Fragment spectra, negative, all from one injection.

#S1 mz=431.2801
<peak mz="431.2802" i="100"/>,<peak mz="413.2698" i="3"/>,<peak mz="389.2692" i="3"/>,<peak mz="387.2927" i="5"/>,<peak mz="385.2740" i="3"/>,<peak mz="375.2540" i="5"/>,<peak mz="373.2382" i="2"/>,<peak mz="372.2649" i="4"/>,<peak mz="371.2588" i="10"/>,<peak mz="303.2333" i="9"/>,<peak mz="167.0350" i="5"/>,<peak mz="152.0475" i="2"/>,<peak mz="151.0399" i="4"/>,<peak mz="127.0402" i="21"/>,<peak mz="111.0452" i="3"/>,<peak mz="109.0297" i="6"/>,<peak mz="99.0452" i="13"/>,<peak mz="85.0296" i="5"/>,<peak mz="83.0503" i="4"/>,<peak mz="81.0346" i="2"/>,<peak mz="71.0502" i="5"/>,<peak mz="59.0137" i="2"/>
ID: Ion formula C26H39O5-; adduct and structure open. (p = 1.00). CE 27.5.

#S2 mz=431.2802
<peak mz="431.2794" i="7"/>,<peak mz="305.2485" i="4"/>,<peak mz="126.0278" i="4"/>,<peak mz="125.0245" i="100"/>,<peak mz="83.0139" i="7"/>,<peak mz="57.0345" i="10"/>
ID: Ion formula C26H39O5-; adduct and structure open. Likely class: Benzopyrans. (p = 0.99). CE 27.5.

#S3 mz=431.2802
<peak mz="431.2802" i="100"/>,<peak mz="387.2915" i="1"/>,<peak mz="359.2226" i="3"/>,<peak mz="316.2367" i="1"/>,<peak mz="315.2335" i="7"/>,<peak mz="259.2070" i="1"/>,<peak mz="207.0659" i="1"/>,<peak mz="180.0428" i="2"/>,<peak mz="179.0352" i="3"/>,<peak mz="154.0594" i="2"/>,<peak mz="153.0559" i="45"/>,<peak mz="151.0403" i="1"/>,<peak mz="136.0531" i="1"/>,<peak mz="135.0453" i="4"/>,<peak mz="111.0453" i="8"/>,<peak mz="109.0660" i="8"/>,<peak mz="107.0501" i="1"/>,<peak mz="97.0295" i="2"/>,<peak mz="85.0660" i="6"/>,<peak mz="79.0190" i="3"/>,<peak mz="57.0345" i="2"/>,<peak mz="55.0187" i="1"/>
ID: Ion formula C26H39O5-; adduct and structure open. (p = 1.00). CE 27.5.

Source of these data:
Source given for the study: Syzygium hancei
Acquired on: Q Exactive
Data set: Reference metabolome of Syzygium hancei, several tissues, redundant spectra removed
